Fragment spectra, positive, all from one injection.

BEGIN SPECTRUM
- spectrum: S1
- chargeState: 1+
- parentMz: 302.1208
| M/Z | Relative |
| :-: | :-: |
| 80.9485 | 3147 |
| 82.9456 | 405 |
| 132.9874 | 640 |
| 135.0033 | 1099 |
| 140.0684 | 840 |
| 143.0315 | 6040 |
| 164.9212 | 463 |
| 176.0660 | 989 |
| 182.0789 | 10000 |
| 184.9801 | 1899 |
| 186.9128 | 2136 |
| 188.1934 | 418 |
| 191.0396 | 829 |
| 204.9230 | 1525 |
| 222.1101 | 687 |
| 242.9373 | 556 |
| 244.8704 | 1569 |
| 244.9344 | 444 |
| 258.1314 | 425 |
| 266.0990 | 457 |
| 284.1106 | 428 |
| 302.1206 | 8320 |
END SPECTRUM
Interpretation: Assigned ions: 284.1106 C11H19NNaO6+, 258.1314 C10H21NNaO5+, 222.1101 C10H17NNaO3+, 182.0789 C7H13NNaO3+, 143.0315 C4H8NaO4+, 140.0684 C5H11NNaO2+. Ion C11H21NNaO7+, likely [M+Na]+ of C11H21NO7; structure open. Observed at 20 s.
Candidates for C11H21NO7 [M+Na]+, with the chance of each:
  CC(C)C(NC(C=O)C(O)C(O)C(O)CO)C(=O)O, p=0.30
  something else, p=0.70

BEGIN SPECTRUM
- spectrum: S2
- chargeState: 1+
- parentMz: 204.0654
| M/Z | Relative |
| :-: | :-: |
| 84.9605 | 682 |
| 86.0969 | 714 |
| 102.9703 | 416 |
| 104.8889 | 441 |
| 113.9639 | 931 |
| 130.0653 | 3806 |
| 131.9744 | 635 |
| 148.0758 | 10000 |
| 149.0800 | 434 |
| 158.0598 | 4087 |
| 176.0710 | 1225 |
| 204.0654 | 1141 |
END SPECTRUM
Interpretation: Peaks explained: 176.0710 C10H10NO2+, 158.0598 C10H8NO+, 148.0758 C9H10NO+, 130.0653 C9H8N+. Ion C11H10NO3+, likely [M+H]+ of C11H9NO3; structure open. Observed at 176 s.
Candidates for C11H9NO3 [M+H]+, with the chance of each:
  Indole-3-pyrubate, O=C(O)C(=O)Cc1c[nH]c2ccccc12, p=0.18
  something else, p=0.82

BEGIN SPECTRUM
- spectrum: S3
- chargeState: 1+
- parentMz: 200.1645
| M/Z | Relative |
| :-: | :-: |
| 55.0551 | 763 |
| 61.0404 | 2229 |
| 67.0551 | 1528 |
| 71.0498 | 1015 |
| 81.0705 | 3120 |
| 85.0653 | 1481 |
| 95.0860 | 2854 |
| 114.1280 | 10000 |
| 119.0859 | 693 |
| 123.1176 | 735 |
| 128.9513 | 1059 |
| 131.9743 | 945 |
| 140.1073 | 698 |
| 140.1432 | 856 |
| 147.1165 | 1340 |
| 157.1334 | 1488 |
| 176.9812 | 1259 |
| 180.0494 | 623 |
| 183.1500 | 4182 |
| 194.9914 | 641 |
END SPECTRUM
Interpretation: Fragments: 114.1280 C7H16N+, 95.0860 C7H11+, 81.0705 C6H9+, 67.0551 C5H7+. The ion is C11H22NO2+. Observed at 230 s.

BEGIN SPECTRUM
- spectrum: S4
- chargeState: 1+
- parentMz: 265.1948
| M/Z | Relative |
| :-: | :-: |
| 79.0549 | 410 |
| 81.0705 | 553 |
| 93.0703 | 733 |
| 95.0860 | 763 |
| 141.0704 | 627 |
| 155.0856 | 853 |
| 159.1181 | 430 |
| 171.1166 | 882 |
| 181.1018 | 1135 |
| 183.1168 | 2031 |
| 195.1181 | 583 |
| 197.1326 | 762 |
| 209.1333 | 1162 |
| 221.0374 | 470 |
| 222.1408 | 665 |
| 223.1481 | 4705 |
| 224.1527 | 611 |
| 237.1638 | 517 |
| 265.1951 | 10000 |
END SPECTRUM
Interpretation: Fragment formulas: 223.1481 C17H19+, 209.1333 C16H17+, 183.1168 C14H15+. The ion is C20H25+. Observed at 374 s.

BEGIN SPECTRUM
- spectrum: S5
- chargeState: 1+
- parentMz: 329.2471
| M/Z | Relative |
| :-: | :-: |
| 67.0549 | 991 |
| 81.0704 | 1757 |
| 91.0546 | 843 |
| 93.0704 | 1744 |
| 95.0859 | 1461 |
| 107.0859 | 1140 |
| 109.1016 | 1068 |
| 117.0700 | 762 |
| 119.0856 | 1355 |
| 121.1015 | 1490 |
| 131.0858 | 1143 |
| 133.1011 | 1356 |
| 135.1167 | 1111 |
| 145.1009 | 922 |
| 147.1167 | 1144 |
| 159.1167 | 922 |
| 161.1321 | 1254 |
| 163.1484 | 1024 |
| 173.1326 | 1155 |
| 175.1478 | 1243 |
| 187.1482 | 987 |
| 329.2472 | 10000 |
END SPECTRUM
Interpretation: Fragments: 133.1011 C10H13+, 121.1015 C9H13+, 119.0856 C9H11+, 95.0859 C7H11+, 93.0704 C7H9+, 81.0704 C6H9+. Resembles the [M+H-H2O]+ spectrum of FA 20:4;O (m/z 303.2319); the precursor differs by +C2H2. That gives C22H33O2+. Probably C2H2 more (two carbons and a double bond); the site is not known. The link is tentative. Observed at 463 s.

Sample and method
Source: Rattus norvegicus
Acquired on: Q Exactive
Treatment: prebiotic diet (GOS and polydextrose)
Method: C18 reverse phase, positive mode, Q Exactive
Sleep: ad libitum
Time: time point 4
Latitude and longitude as deposited: 42.06 N, 87.67 W
Material: blood plasma
Extract: methanol-water methanol-water (4:1)
Strain: Sprague Dawley
Title: ONR Primary - Stool and Plasma
